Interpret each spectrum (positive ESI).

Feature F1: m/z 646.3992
89.059:11[C4H9O2+] 97.101:3 125.096:4[C8H13O+] 133.086:6[C6H13O3+] 197.117:5[C11H17O3+] 215.127:100[C11H19O4+] 241.143:4 259.153:17[C13H23O5+] 303.179:5[C15H27O6+]
Result: Ion C29H60NO14+, likely [M+NH4]+ of C29H56O14; structure open. Retention 11.2 min.
Chance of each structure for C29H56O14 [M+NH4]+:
  O=C(O)CCCCCCCC(=O)OCCOCCOCCOCCOCCOCCOCCOCCOCCOCCO (in silico) (0.16)
  none of these (0.84)

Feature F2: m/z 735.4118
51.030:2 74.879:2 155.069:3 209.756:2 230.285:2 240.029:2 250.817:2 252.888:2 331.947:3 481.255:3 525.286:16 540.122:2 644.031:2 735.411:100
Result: Unassigned. Retention 11.3 min.

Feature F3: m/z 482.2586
83.049:6[C5H7O+] 89.059:4[C4H9O2+] 111.044:24[C6H7O2+] 115.075:21[C6H11O2+] 129.054:50[C6H9O3+] 143.070:26[C7H11O3+] 155.070:99[C8H11O3+] 161.080:36[C7H13O4+] 173.080:57[C8H13O4+] 187.096:100[C9H15O4+] 217.107:66[C10H17O5+] 261.133:16[C12H21O6+] 403.194:4[C19H31O9+ loss of C2H9NO2] 433.206:5[C20H33O10+ loss of CH7NO]
Result: Ion C21H40NO11+, likely [M+NH4]+ of C21H36O11; structure open. Retention 11.4 min.

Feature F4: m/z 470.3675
57.033:10[C3H5O+] 59.049:97[C3H7O+] 67.983:4 87.044:4[C4H7O2+] 89.059:4[C4H9O2+] 115.074:7[C6H11O2+] 117.091:100[C6H13O2+] 135.101:4[C6H15O3+] 139.111:7[C9H15O+] 175.132:11[C9H19O3+] 218.206:4 269.131:4 384.420:4 444.176:4
Result: Ion C23H52NO8+, likely [M+NH4]+ of C23H48O8; structure open. Class: Organooxygen compounds. Retention 11.4 min.
Chance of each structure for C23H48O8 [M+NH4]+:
  CCOCC(C)OCC(C)OCC(C)OCC(C)OCC(C)OCC(C)OCC(C)O (0.19)
  CCOC(C)COC(C)COC(C)COC(C)COC(C)COC(C)COC(C)CO (0.18)
  none of these (0.63)

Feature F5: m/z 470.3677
57.033:6[C3H5O+] 59.049:100[C3H7O+] 76.985:3 89.060:6[C4H9O2+] 100.964:3 115.075:4 117.091:88[C6H13O2+] 135.901:3 139.112:7[C9H15O+] 175.132:12[C9H19O3+] 215.127:6[C11H19O4+] 287.157:3 379.393:3 435.688:3
Result: Ion C23H52NO8+, likely [M+NH4]+ of C23H48O8; structure open. Retention 11.4 min.
Chance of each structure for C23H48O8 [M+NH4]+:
  CCOCC(C)OCC(C)OCC(C)OCC(C)OCC(C)OCC(C)OCC(C)O (0.19)
  CCOC(C)COC(C)COC(C)COC(C)COC(C)COC(C)COC(C)CO (0.18)
  none of these (0.63)

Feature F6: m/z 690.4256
89.059:14[C4H9O2+] 97.101:4[C7H13+] 125.096:5[C8H13O+] 133.086:6[C6H13O3+] 197.116:5[C11H17O3+] 215.127:100[C11H19O4+] 241.143:4 259.153:15[C13H23O5+] 303.180:5[C15H27O6+]
Result: Ion C31H64NO15+, likely [M+NH4]+ of C31H60O15; structure open. Retention 11.4 min.
Chance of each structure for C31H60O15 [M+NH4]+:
  O=C(O)CCCCCCCC(=O)OCCOCCOCCOCCOCCOCCOCCOCCOCCOCCOCCO (in silico) (0.20)
  none of these (0.80)

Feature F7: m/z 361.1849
69.070:6[C5H9+] 101.059:17[C5H9O2+] 111.044:11[C6H7O2+] 129.054:44[C6H9O3+] 132.919:3 147.065:42[C6H11O4+] 185.133:3 215.127:100[C11H19O4+]
Result: Ion C17H29O8+, likely [M+H]+ of C17H28O8; structure open. Retention 11.5 min.
Chance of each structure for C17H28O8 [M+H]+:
  CC(C)(COC(=O)CCCCC(=O)O)COC(=O)CCCCC(=O)O (0.46)
  6-[5-(5-carboxypentanoyloxy)pentoxy]-6-oxohexanoic acid, O=C(O)CCCCC(=O)OCCCCCOC(=O)CCCCC(=O)O (0.10)
  6-[3-(5-carboxypentanoyloxy)pentoxy]-6-oxohexanoic acid, CCC(CCOC(=O)CCCCC(=O)O)OC(=O)CCCCC(=O)O (0.09)
  6-[2-(5-carboxypentanoyloxy)pentoxy]-6-oxohexanoic acid, CCCC(COC(=O)CCCCC(=O)O)OC(=O)CCCCC(=O)O (0.05)
  6-[4-(5-carboxypentanoyloxy)pentoxy]-6-oxohexanoic acid, CC(CCCOC(=O)CCCCC(=O)O)OC(=O)CCCCC(=O)O (0.04)
  none of these (0.26)

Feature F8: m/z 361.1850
69.069:7[C5H9+] 101.059:12[C5H9O2+] 111.044:12[C6H7O2+] 129.054:39[C6H9O3+] 147.065:33[C6H11O4+] 215.127:100[C11H19O4+]
Result: Ion formula C17H29O8+; adduct and structure open. Class: Carboxylic acids and derivatives. Retention 11.5 min.

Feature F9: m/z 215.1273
69.069:32[C5H9+] 83.049:9[C5H7O+] 101.059:62[C5H9O2+] 111.044:31[C6H7O2+] 129.054:100[C6H9O3+ loss of C5H10O] 147.065:42[C6H11O4+ loss of C5H8] 169.122:3 215.127:85[C11H19O4+ (precursor)]
Result: Ion formula C11H19O4+; adduct and structure open. Retention 11.5 min.

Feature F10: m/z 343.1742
69.070:17[C5H9+] 83.049:9[C5H7O+] 101.059:51[C5H9O2+] 111.044:29[C6H7O2+] 129.054:100[C6H9O3+] 147.065:42[C6H11O4+] 197.117:4[C11H17O3+] 215.127:64[C11H19O4+] 343.172:5[C17H27O7+ (precursor)]
Result: Ion formula C17H27O7+; adduct and structure open. Retention 11.6 min.

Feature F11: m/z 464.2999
199.148:14[C15H19+] 209.132:14[C16H17+] 227.143:25[C16H19O+] 235.148:18[C18H19+] 243.138:41[C16H19O2+] 245.153:21[C16H21O2+] 253.158:25[C18H21O+] 271.169:23[C18H23O2+] 307.241:54[C23H31+] 317.226:44[C24H29+] 335.236:100[C24H31O+] 353.247:87[C24H33O2+] 371.258:16[C24H35O3+ loss of C2H7NO3] 410.267:14[C26H36NO3+ loss of 3 H2O]
Result: Ion C26H42NO6+, likely [M+H]+ of C26H41NO6; structure open. Retention 11.6 min.
Chance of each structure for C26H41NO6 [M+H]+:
  7-oxo-glycodeoxycholate, CC(CCC(=O)NCC(=O)O)C1CCC2C3C(=O)CC4CC(O)CCC4(C)C3CC(O)C12C (0.50)
  none of these (0.50)

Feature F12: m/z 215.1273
55.054:3 69.070:31[C5H9+] 83.049:9[C5H7O+] 101.059:61[C5H9O2+] 111.044:32[C6H7O2+] 129.054:100[C6H9O3+ loss of C5H10O] 147.065:42[C6H11O4+ loss of C5H8] 169.122:3 215.127:90[C11H19O4+ (precursor)]
Result: Ion formula C11H19O4+; adduct and structure open. Retention 11.7 min.

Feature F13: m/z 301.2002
69.070:27[C5H9+] 83.049:6[C5H7O+] 101.059:37[C5H9O2+] 111.044:31[C6H7O2+] 129.054:100[C6H9O3+] 130.058:4 147.065:65[C6H11O4+] 151.111:4[C10H15O+] 179.106:8 197.117:10[C11H17O3+] 215.127:9[C11H19O4+ loss of C5H10O] 301.200:62[C16H29O5+ (precursor)]
Result: Ion formula C16H29O5+; adduct and structure open. Retention 11.7 min.

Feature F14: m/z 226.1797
81.070:23[C6H9+] 83.085:26[C6H11+] 95.085:23[C7H11+] 97.101:22[C7H13+] 107.085:20[C8H11+] 111.080:11[C7H11O+] 121.101:20[C9H13+] 163.148:60[C12H19+ loss of CH5NO2] 173.132:15[C13H17+ loss of 2 H2O + NH3] 180.174:100[C12H22N+ loss of CH2O2] 181.158:22[C12H21O+ loss of CH3NO] 198.185:20 208.169:11[C13H22NO+ loss of H2O] 226.180:71[C13H24NO2+ (precursor)]
Result: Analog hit: Brassylic acid | O=C(O)CCCCCCCCCCCC(=O)O | [M+H-H2O]+ | delta -0.9840 | +HN -O. (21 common, 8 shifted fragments) Ion formula C13H24NO2+. The scaffold is a hypothesis. Retention 11.8 min.

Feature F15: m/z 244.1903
81.070:11[C6H9+] 83.085:9[C6H11+] 95.085:8[C7H11+] 97.101:9[C7H13+] 107.085:6[C8H11+] 121.101:8[C9H13+] 163.148:34[C12H19+ loss of CH7NO3] 173.132:6[C13H17+ loss of H9NO3] 180.174:52[C12H22N+ loss of CH2O2 + H2O] 181.158:16[C12H21O+ loss of CH5NO2] 198.185:18[C12H24NO+ loss of CH2O2] 208.170:6[C13H22NO+ loss of 2 H2O] 226.180:100[C13H24NO2+ loss of H2O] 227.164:7[C13H23O3+ loss of NH3]
Result: Ion C13H26NO3+, likely [M+H]+ of C13H25NO3; structure open. Retention 11.8 min.
Chance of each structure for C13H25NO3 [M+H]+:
  13-amino-13-oxotridecanoic acid, NC(=O)CCCCCCCCCCCC(=O)O (in silico) (0.21)
  none of these (0.79)

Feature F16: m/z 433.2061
83.049:4 111.044:8[C6H7O2+] 127.075:4 129.054:10[C6H9O3+] 155.070:100[C8H11O3+] 156.073:3 173.081:25[C8H13O4+] 217.107:14[C10H17O5+]
Result: Ion formula C20H33O10+; adduct and structure open. Class: Carboxylic acids and derivatives. Retention 11.8 min.

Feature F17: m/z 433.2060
83.049:3 111.044:7[C6H7O2+] 127.075:4[C7H11O2+] 129.054:10[C6H9O3+] 155.070:100[C8H11O3+] 156.073:4 173.081:24[C8H13O4+] 217.107:15[C10H17O5+]
Result: Ion formula C20H33O10+; adduct and structure open. Class: Carboxylic acids and derivatives. Retention 11.8 min.

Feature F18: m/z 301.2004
69.070:26[C5H9+] 83.049:6[C5H7O+] 101.059:36[C5H9O2+] 111.044:31[C6H7O2+] 129.054:100[C6H9O3+] 147.065:64[C6H11O4+] 151.112:4 179.106:8 197.117:11[C11H17O3+] 215.127:9[C11H19O4+ loss of C5H10O] 301.200:69[C16H29O5+ (precursor)]
Result: Ion formula C16H29O5+; adduct and structure open. Retention 11.9 min.

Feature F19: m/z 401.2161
55.054:5[C4H7+] 83.049:3 101.059:32[C5H9O2+] 111.044:28[C6H7O2+] 129.054:100[C6H9O3+] 147.065:81[C6H11O4+] 183.101:32[C10H15O3+] 201.112:65[C10H17O4+] 255.159:3
Result: Ion formula C20H33O8+; adduct and structure open. Retention 11.9 min.

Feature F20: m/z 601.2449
206.176:1 239.088:1[C10H16NaO5+] 257.099:1[C10H18NaO6+] 367.135:2[C16H24NaO8+] 385.146:9[C16H26NaO9+] 386.148:1 393.207:3[C16H34NaO9+] 402.955:1 411.163:1 455.187:5[C20H32NaO10+] 463.214:4[C19H36NaO11+] 473.198:12[C20H34NaO11+] 474.201:2 601.245:100[C26H42NaO14+ (precursor)]
Result: Ion C26H42NaO14+, likely [M+Na]+ of C26H42O14; structure open. Class: Carboxylic acids and derivatives. Retention 12.0 min.
Chance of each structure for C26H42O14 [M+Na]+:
  O=C(O)CCCCC(=O)OCCOCCOC(=O)CCCCC(=O)OCCOCCOC(=O)CCCCC(=O)O (in silico) (0.15)
  none of these (0.85)

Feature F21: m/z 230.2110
69.070:35[C5H9+] 81.070:23[C6H9+] 83.085:42[C6H11+] 95.085:37[C7H11+] 97.101:63[C7H13+] 107.085:25[C8H11+] 111.080:24[C7H11O+] 111.116:23[C8H15+] 121.101:59[C9H13+] 125.096:28[C8H13O+] 135.117:45[C10H15+ loss of C3H13NO2] 139.111:28 177.164:100[C13H21+ loss of 2 H2O + NH3] 195.174:39[C13H23O+ loss of H2O + NH3]
Result: Ion C13H28NO2+, likely [M+H]+ of C13H27NO2; structure open. Class: Fatty Acyls. Retention 12.1 min.
Chance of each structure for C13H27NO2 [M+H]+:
  NC(=O)CCCCCCCCCCCCO (in silico) (0.07)
  13-amino-tridecanoic acid, NCCCCCCCCCCCCC(=O)O (0.05)
  12-aminotridecanoic acid, CC(N)CCCCCCCCCCC(=O)O (0.05)
  none of these (0.83)

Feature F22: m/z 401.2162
83.085:52[C6H11+] 97.101:39[C7H13+] 101.059:32[C5H9O2+] 111.044:33[C6H7O2+] 111.080:30[C7H11O+] 125.096:58[C8H13O+] 129.054:100[C6H9O3+] 147.065:60[C6H11O4+] 157.086:19[C8H13O3+] 175.096:26[C8H15O4+] 183.101:34[C10H15O3+] 189.112:22[C9H17O4+] 201.112:44[C10H17O4+] 401.214:17[C20H33O8+ (precursor)]
Result: Ion formula C20H33O8+; adduct and structure open. Retention 12.1 min.

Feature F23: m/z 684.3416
89.059:3 111.044:11[C6H7O2+] 129.054:10[C6H9O3+] 155.070:100[C8H11O3+] 173.080:61[C8H13O4+] 199.096:4[C10H15O4+] 217.106:50[C10H17O5+] 261.132:8[C12H21O6+] 345.153:4 389.180:11[C18H29O9+] 433.205:12[C20H33O10+]
Result: Ion formula C30H54NO16+; adduct and structure open. Class: Carboxylic acids and derivatives. Retention 12.2 min.

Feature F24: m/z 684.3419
111.044:8[C6H7O2+] 129.054:11[C6H9O3+] 155.070:100[C8H11O3+] 173.081:53[C8H13O4+] 199.097:5[C10H15O4+] 217.107:54[C10H17O5+] 261.133:8[C12H21O6+] 389.180:12[C18H29O9+] 433.205:12[C20H33O10+]
Result: Ion C30H54NO16+, likely [M+NH4]+ of C30H50O16; structure open. Class: Carboxylic acids and derivatives. Retention 12.2 min.

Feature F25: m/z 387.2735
81.070:39[C6H9+] 85.101:51[C6H13+] 93.070:41[C7H9+] 95.085:74[C7H11+] 113.096:60[C7H13O+] 121.101:100[C9H13+] 139.111:88[C9H15O+] 203.127:31[C10H19O4+] 266.247:49 277.216:74[C18H29O2+] 280.227:28 284.258:67 295.226:44[C18H31O3+ loss of C3H8O3] 298.238:33
Result: Ion formula C21H39O6+; adduct and structure open. Retention 12.3 min.

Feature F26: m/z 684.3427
89.059:3 111.044:9[C6H7O2+] 123.080:4[C8H11O+] 129.054:9[C6H9O3+] 155.070:100[C8H11O3+] 173.080:60[C8H13O4+] 199.096:5[C10H15O4+] 217.107:48[C10H17O5+] 261.134:11[C15H19NO3+•] 345.152:3 389.177:9 433.206:10[C20H33O10+] 443.253:3
Result: Ion C30H54NO16+, likely [M+NH4]+ of C30H50O16; structure open. Class: Carboxylic acids and derivatives. Retention 12.3 min.

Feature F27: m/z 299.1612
55.054:34[C4H7+] 57.070:75[C4H9+] 59.049:11[C3H7O+] 83.085:77[C6H11+] 98.984:65[H4O4P+] 101.096:100[C6H13O+] 124.999:26 143.010:71[C2H8O5P+] 149.096:10 199.073:95[C6H16O5P+] 210.185:11 253.159:18 281.154:11 299.161:45[C12H28O6P+ (precursor)]
Result: C12H27O6P, [M+H]+: Bis(2-butoxyethyl) hydrogen phosphate or an isomer (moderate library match). CCCCOCCOP(=O)(O)OCCOCCCC. Retention 12.5 min.

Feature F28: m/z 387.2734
81.070:48[C6H9+] 85.101:56[C6H13+] 93.069:41[C7H9+] 95.085:81[C7H11+] 109.101:40[C8H13+] 113.096:69[C7H13O+] 121.101:94[C9H13+] 139.111:94[C9H15O+] 147.116:35[C11H15+] 149.096:34[C10H13O+] 277.216:100[C18H29O2+] 280.227:48 295.226:49[C18H31O3+ loss of C3H8O3] 298.237:69
Result: Ion formula C21H39O6+; adduct and structure open. Retention 12.5 min.

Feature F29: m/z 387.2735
81.070:40[C6H9+] 85.101:67[C6H13+] 95.085:65[C7H11+] 107.085:30[C8H11+] 113.096:67[C7H13O+] 121.101:95[C9H13+] 139.111:94[C9H15O+] 141.127:33[C9H17O+] 147.116:38[C11H15+] 149.096:39[C10H13O+] 277.216:100[C18H29O2+] 280.227:43 295.226:45[C18H31O3+ loss of C3H8O3] 298.237:65
Result: Ion formula C21H39O6+; adduct and structure open. Retention 12.5 min.

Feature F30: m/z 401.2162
83.049:4[C5H7O+] 101.059:19[C5H9O2+] 111.044:21[C6H7O2+] 129.054:59[C6H9O3+] 147.065:30[C6H11O4+] 183.101:12[C10H15O3+] 201.112:100[C10H17O4+] 255.158:6[C14H23O4+] 273.169:7[C14H25O5+] 401.216:7[C20H33O8+ (precursor)]
Result: Ion formula C20H33O8+; adduct and structure open. Class: Carboxylic acids and derivatives. Retention 12.5 min.

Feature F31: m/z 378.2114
55.054:3 83.049:3 101.059:11[C5H9O2+] 111.044:26[C6H7O2+] 115.075:25[C6H11O2+] 129.054:84[C6H9O3+] 143.070:55[C7H11O3+] 147.065:34[C6H11O4+] 161.080:100[C7H13O4+] 183.101:18[C10H15O3+] 201.112:34[C10H17O4+] 215.127:70[C11H19O4+] 278.184:5
Result: Ion C17H32NO8+, likely [M+NH4]+ of C17H28O8; structure open. Retention 12.7 min.
Chance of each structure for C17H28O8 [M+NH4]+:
  COC(=O)CCCCC(=O)OCCCCOC(=O)CCCCC(=O)O (in silico) (0.07)
  O=C(O)CCCCCC(=O)OCCCCOC(=O)CCCCC(=O)O (in silico) (0.04)
  none of these (0.89)

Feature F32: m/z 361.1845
83.048:6[C5H7O+] 97.064:7[C6H9O+] 101.059:18[C5H9O2+] 111.044:40[C6H7O2+] 115.075:39[C6H11O2+] 129.054:100[C6H9O3+] 143.070:52[C7H11O3+] 147.065:35[C6H11O4+] 161.080:76[C7H13O4+] 183.101:19[C10H15O3+] 183.136:5 201.112:16[C10H17O4+] 215.127:32[C11H19O4+] 275.088:16
Result: Ion C17H29O8+, likely [M+H]+ of C17H28O8; structure open. Retention 12.7 min.

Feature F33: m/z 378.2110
97.064:3 101.059:11[C5H9O2+] 111.044:27[C6H7O2+] 115.075:27[C6H11O2+] 129.054:79[C6H9O3+] 143.070:56[C7H11O3+] 147.065:29[C6H11O4+] 161.080:100[C7H13O4+] 183.101:21[C10H15O3+] 201.111:35[C10H17O4+] 215.127:67[C11H19O4+]
Result: Ion C17H32NO8+, likely [M+NH4]+ of C17H28O8; structure open. Class: Carboxylic acids and derivatives. Retention 12.7 min.
Chance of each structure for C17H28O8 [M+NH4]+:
  COC(=O)CCCCC(=O)OCCCCOC(=O)CCCCC(=O)O (in silico) (0.07)
  O=C(O)CCCCCC(=O)OCCCCOC(=O)CCCCC(=O)O (in silico) (0.04)
  none of these (0.89)

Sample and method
Mass spectrometer: Q Exactive
Run type: blank
Title: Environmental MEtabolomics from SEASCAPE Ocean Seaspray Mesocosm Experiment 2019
